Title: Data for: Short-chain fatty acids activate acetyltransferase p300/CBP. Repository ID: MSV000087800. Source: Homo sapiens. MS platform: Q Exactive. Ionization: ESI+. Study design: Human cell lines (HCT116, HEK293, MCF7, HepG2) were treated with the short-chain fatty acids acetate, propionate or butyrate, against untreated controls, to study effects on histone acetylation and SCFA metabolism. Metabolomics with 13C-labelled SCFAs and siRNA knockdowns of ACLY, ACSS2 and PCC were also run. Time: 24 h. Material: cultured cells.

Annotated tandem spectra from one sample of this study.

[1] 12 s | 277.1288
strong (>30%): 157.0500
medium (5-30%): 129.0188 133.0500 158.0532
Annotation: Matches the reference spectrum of Triethyl citrate. Formula C12H20O7, ion [M+H]+, structure CCOC(=O)CC(O)(CC(=O)OCC)C(=O)OCC. Compound class: Organic acids and derivatives > Carboxylic acids and derivatives.

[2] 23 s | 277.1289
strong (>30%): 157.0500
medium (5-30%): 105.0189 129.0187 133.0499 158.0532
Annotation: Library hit: Triethyl citrate; C12H20O7; [M+H]+; C(O)(CC(=O)OCC)(CC(=O)OCC)C(=O)OCC. Class: Organic acids and derivatives > Carboxylic acids and derivatives.
Peak assignments: 105.0189 = C3H5O4+ loss of C9H16O3

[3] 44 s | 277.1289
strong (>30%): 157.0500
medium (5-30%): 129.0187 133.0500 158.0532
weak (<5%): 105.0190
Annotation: Triethyl citrate, C12H20O7, [M+H]+, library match (level 2). SMILES CCOC(=O)CC(O)(CC(=O)OCC)C(=O)OCC.
Peak assignments: 105.0190 = C3H5O4+ loss of C9H16O3

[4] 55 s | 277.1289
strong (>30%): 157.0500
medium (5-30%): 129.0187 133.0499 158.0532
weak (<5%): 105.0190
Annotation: C12H20O7, seen as [M+H]+. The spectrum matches Triethyl citrate, C(C)OC(=O)CC(O)(CC(=O)OCC)C(=O)OCC (MSI level 2). Stereochemistry is not determined. (Carboxylic acids and derivatives).
Peak assignments: 105.0190 = C3H5O4+ loss of C9H16O3

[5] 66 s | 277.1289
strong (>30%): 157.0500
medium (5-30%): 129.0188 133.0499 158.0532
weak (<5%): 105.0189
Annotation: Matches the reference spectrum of Triethyl citrate. Formula C12H20O7, ion [M+H]+, structure CCOC(=O)CC(O)(CC(=O)OCC)C(=O)OCC.
Peak assignments: 105.0189 = C3H5O4+ loss of C9H16O3

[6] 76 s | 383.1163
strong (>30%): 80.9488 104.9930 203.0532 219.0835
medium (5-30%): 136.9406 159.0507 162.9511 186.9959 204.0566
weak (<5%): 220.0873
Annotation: No confident match or formula.

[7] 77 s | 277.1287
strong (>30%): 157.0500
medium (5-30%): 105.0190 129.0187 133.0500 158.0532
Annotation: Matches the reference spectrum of Triethyl citrate. Formula C12H20O7, ion [M+H]+, structure C(C)OC(=O)CC(O)(CC(=O)OCC)C(=O)OCC. Compound class: Carboxylic acids and derivatives.
Peak assignments: 105.0190 = C3H5O4+ loss of C9H16O3

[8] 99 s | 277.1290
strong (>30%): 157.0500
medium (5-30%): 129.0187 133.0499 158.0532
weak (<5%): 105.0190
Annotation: Level 2: Triethyl citrate | C12H20O7 | [M+H]+ | CCOC(=O)CC(O)(CC(=O)OCC)C(=O)OCC. Compound class: Carboxylic acids and derivatives.
Peak assignments: 105.0190 = C3H5O4+ loss of C9H16O3

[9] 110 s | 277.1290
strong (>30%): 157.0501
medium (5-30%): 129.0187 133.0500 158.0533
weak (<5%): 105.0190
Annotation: C12H20O7, seen as [M+H]+. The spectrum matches Triethyl citrate, CCOC(=O)CC(O)(CC(=O)OCC)C(=O)OCC (MSI level 2).
Peak assignments: 105.0190 = C3H5O4+ loss of C9H16O3

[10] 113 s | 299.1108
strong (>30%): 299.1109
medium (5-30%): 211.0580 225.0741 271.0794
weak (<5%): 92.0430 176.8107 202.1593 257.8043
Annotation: Triethyl citrate, CCOC(=O)CC(O)(CC(=O)OCC)C(=O)OCC; C12H20O7, [M+Na]+. No standard was run. Estimated probability 0.91.
Peak assignments: 299.1109 = C12H20NaO7+ (precursor); 271.0794 = C10H16NaO7+ loss of C2H4; 225.0741 = C9H14NaO5+ loss of C3H6O2; 211.0580 = C8H12NaO5+ loss of C4H8O2
Ranked candidates for C12H20O7 [M+Na]+: Triethyl citrate, CCOC(=O)CC(O)(CC(=O)OCC)C(=O)OCC (0.91); something else (0.09)

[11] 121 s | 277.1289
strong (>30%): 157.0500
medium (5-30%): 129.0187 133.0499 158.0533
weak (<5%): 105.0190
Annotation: Putatively Triethyl citrate (C12H20O7, [M+H]+): CCOC(=O)CC(O)(CC(=O)OCC)C(=O)OCC.
Peak assignments: 105.0190 = C3H5O4+ loss of C9H16O3

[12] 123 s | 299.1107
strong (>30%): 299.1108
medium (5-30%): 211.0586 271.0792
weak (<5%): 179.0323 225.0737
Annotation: Triethyl citrate, CCOC(=O)CC(O)(CC(=O)OCC)C(=O)OCC; C12H20O7, [M+Na]+. No standard was run. Estimated probability 0.93.
Peak assignments: 299.1108 = C12H20NaO7+ (precursor); 271.0792 = C10H16NaO7+ loss of C2H4; 225.0737 = C9H14NaO5+ loss of C3H6O2; 211.0586 = C8H12NaO5+ loss of C4H8O2; 179.0323 = C7H8NaO4+ loss of C5H12O3
Ranked candidates for C12H20O7 [M+Na]+: Triethyl citrate, CCOC(=O)CC(O)(CC(=O)OCC)C(=O)OCC (0.93); something else (0.07)

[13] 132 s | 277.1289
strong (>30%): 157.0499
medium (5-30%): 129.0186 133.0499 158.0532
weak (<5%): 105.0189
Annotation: Level 2: Triethyl citrate | C12H20O7 | [M+H]+ | CCOC(=O)CC(O)(CC(=O)OCC)C(=O)OCC. (Carboxylic acids and derivatives).
Peak assignments: 105.0189 = C3H5O4+ loss of C9H16O3

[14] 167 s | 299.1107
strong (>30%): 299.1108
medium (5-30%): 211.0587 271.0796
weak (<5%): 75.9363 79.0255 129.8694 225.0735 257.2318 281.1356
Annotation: Triethyl citrate, CCOC(=O)CC(O)(CC(=O)OCC)C(=O)OCC; C12H20O7, [M+Na]+. No standard was run. Class: Carboxylic acids and derivatives. Estimated probability 0.90.
Peak assignments: 299.1108 = C12H20NaO7+ (precursor); 271.0796 = C10H16NaO7+ loss of C2H4; 225.0735 = C9H14NaO5+ loss of C3H6O2; 211.0587 = C8H12NaO5+ loss of C4H8O2
Ranked candidates for C12H20O7 [M+Na]+: Triethyl citrate, CCOC(=O)CC(O)(CC(=O)OCC)C(=O)OCC (0.90); something else (0.10)

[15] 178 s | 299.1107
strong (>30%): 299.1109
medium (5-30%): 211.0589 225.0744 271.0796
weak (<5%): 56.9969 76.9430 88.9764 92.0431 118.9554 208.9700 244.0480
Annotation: Triethyl citrate, CCOC(=O)CC(O)(CC(=O)OCC)C(=O)OCC; C12H20O7, [M+Na]+. No standard was run. Class: Carboxylic acids and derivatives. Estimated probability 0.90.
Peak assignments: 299.1109 = C12H20NaO7+ (precursor); 271.0796 = C10H16NaO7+ loss of C2H4; 225.0744 = C9H14NaO5+ loss of C3H6O2; 211.0589 = C8H12NaO5+ loss of C4H8O2; 56.9969 = C2HO2+
Ranked candidates for C12H20O7 [M+Na]+: Triethyl citrate, CCOC(=O)CC(O)(CC(=O)OCC)C(=O)OCC (0.90); something else (0.10)

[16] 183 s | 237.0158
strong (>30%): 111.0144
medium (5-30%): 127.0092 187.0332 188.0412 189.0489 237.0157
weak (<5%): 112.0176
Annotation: Ion C10H9N2OS2+, likely [M+H]+ of C10H8N2OS2; structure open. Class: Pyridines and derivatives. Estimated probability 0.83.
Peak assignments: 237.0157 = C10H9N2OS2+ (precursor); 189.0489 = C10H9N2S+ loss of OS; 187.0332 = C10H7N2S+ loss of H2OS; 127.0092 = C5H5NOS+•; 111.0144 = C5H5NS+•
Ranked candidates for C10H8N2OS2 [M+H]+: 2-pyridin-2-ylsulfinylsulfanylpyridine, [O-][S+](Sc1ccccn1)c1ccccn1 (0.43); 1-oxido-2-(pyridin-2-yldisulfanyl)pyridin-1-ium, [O-][n+]1ccccc1SSc1ccccn1 (0.07); 4-pyridin-4-ylsulfinylsulfanylpyridine, O=S(Sc1ccncc1)c1ccncc1 (0.04); something else (0.46)

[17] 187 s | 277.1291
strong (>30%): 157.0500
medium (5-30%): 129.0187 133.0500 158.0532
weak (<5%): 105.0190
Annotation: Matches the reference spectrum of Triethyl citrate. Formula C12H20O7, ion [M+H]+, structure C(C)OC(=O)CC(O)(CC(=O)OCC)C(=O)OCC.
Peak assignments: 105.0190 = C3H5O4+ loss of C9H16O3

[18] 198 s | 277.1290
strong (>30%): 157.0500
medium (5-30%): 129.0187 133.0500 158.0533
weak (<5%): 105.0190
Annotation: Putatively Triethyl citrate (C12H20O7, [M+H]+): CCOC(=O)CC(O)(CC(=O)OCC)C(=O)OCC. Compound class: Organic acids and derivatives > Carboxylic acids and derivatives.
Peak assignments: 105.0190 = C3H5O4+ loss of C9H16O3

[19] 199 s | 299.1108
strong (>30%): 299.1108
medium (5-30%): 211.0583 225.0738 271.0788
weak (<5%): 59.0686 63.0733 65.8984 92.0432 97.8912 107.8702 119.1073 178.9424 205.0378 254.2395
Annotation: Triethyl citrate, CCOC(=O)CC(O)(CC(=O)OCC)C(=O)OCC; C12H20O7, [M+Na]+. No standard was run. Class: Carboxylic acids and derivatives. Estimated probability 0.91.
Peak assignments: 299.1108 = C12H20NaO7+ (precursor); 225.0738 = C9H14NaO5+ loss of C3H6O2; 211.0583 = C8H12NaO5+ loss of C4H8O2; 119.1073 = C6H15O2+ loss of C6H5NaO5
Ranked candidates for C12H20O7 [M+Na]+: Triethyl citrate, CCOC(=O)CC(O)(CC(=O)OCC)C(=O)OCC (0.91); something else (0.09)

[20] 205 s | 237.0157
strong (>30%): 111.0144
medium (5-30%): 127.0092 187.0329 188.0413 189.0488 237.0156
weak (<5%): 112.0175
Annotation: Ion C10H9N2OS2+, likely [M+H]+ of C10H8N2OS2; structure open. Class: Pyridines and derivatives. Estimated probability 0.83.
Peak assignments: 237.0156 = C10H9N2OS2+ (precursor); 189.0488 = C10H9N2S+ loss of OS; 187.0329 = C10H7N2S+ loss of H2OS; 127.0092 = C5H5NOS+•; 111.0144 = C5H5NS+•
Ranked candidates for C10H8N2OS2 [M+H]+: 2-pyridin-2-ylsulfinylsulfanylpyridine, [O-][S+](Sc1ccccn1)c1ccccn1 (0.43); 1-oxido-2-(pyridin-2-yldisulfanyl)pyridin-1-ium, [O-][n+]1ccccc1SSc1ccccn1 (0.07); 4-pyridin-4-ylsulfinylsulfanylpyridine, O=S(Sc1ccncc1)c1ccncc1 (0.04); something else (0.46)

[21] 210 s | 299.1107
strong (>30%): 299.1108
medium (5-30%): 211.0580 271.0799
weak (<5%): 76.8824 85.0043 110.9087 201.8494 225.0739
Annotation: Triethyl citrate, CCOC(=O)CC(O)(CC(=O)OCC)C(=O)OCC; C12H20O7, [M+Na]+. No standard was run. Class: Carboxylic acids and derivatives. Estimated probability 0.91.
Peak assignments: 299.1108 = C12H20NaO7+ (precursor); 271.0799 = C10H16NaO7+ loss of C2H4; 225.0739 = C9H14NaO5+ loss of C3H6O2; 211.0580 = C8H12NaO5+ loss of C4H8O2
Ranked candidates for C12H20O7 [M+Na]+: Triethyl citrate, CCOC(=O)CC(O)(CC(=O)OCC)C(=O)OCC (0.91); something else (0.09)

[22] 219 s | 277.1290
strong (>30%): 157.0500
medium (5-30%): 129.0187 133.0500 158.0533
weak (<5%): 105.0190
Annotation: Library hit: Triethyl citrate; C12H20O7; [M+H]+; CCOC(=O)CC(O)(CC(=O)OCC)C(=O)OCC.
Peak assignments: 105.0190 = C3H5O4+ loss of C9H16O3

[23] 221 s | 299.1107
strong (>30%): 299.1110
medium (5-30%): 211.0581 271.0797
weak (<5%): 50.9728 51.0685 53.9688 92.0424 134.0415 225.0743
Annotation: Triethyl citrate, CCOC(=O)CC(O)(CC(=O)OCC)C(=O)OCC; C12H20O7, [M+Na]+. No standard was run. Class: Carboxylic acids and derivatives. Estimated probability 0.90.
Peak assignments: 299.1110 = C12H20NaO7+ (precursor); 271.0797 = C10H16NaO7+ loss of C2H4; 225.0743 = C9H14NaO5+ loss of C3H6O2; 211.0581 = C8H12NaO5+ loss of C4H8O2
Ranked candidates for C12H20O7 [M+Na]+: Triethyl citrate, CCOC(=O)CC(O)(CC(=O)OCC)C(=O)OCC (0.90); something else (0.10)

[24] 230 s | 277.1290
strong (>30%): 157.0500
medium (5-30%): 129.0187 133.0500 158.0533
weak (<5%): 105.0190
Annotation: Level 2: Triethyl citrate | C12H20O7 | [M+H]+ | CCOC(=O)CC(O)(CC(=O)OCC)C(=O)OCC. Class: Organic acids and derivatives / Carboxylic acids and derivatives.
Peak assignments: 105.0190 = C3H5O4+ loss of C9H16O3

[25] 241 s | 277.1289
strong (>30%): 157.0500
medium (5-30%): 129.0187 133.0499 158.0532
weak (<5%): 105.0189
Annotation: [M+H]+ of Triethyl citrate (C12H20O7); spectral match. CCOC(=O)CC(O)(CC(=O)OCC)C(=O)OCC. Belongs to Carboxylic acids and derivatives.
Peak assignments: 105.0189 = C3H5O4+ loss of C9H16O3

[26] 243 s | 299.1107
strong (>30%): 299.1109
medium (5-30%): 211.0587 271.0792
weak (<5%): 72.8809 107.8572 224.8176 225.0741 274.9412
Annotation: Triethyl citrate, CCOC(=O)CC(O)(CC(=O)OCC)C(=O)OCC; C12H20O7, [M+Na]+. No standard was run. Class: Carboxylic acids and derivatives. Estimated probability 0.91.
Peak assignments: 299.1109 = C12H20NaO7+ (precursor); 271.0792 = C10H16NaO7+ loss of C2H4; 225.0741 = C9H14NaO5+ loss of C3H6O2; 211.0587 = C8H12NaO5+ loss of C4H8O2
Ranked candidates for C12H20O7 [M+Na]+: Triethyl citrate, CCOC(=O)CC(O)(CC(=O)OCC)C(=O)OCC (0.91); something else (0.09)

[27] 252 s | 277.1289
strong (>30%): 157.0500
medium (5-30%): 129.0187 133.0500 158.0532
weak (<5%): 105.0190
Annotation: Neutral formula C12H20O7 ([M+H]+); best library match Triethyl citrate, SMILES CCOC(=O)CC(O)(CC(=O)OCC)C(=O)OCC.
Peak assignments: 105.0190 = C3H5O4+ loss of C9H16O3

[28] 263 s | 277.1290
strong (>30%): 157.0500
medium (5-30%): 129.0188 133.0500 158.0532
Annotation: [M+H]+, C12H20O7, CCOC(=O)CC(O)(CC(=O)OCC)C(=O)OCC, Triethyl citrate [level 2] No standard was run, so an isomer is possible.

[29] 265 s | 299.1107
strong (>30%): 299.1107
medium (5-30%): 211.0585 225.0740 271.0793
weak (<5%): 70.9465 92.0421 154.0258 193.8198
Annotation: Triethyl citrate, CCOC(=O)CC(O)(CC(=O)OCC)C(=O)OCC; C12H20O7, [M+Na]+. No standard was run. Class: Carboxylic acids and derivatives. Estimated probability 0.91.
Peak assignments: 299.1107 = C12H20NaO7+ (precursor); 271.0793 = C10H16NaO7+ loss of C2H4; 225.0740 = C9H14NaO5+ loss of C3H6O2; 211.0585 = C8H12NaO5+ loss of C4H8O2; 154.0258 = C7H6O4+•
Ranked candidates for C12H20O7 [M+Na]+: Triethyl citrate, CCOC(=O)CC(O)(CC(=O)OCC)C(=O)OCC (0.91); something else (0.09)

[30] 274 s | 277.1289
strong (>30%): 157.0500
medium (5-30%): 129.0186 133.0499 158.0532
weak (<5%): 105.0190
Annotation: [M+H]+, C12H20O7, CCOC(=O)CC(O)(CC(=O)OCC)C(=O)OCC, Triethyl citrate [level 2]. Compound class: Carboxylic acids and derivatives.
Peak assignments: 105.0190 = C3H5O4+ loss of C9H16O3
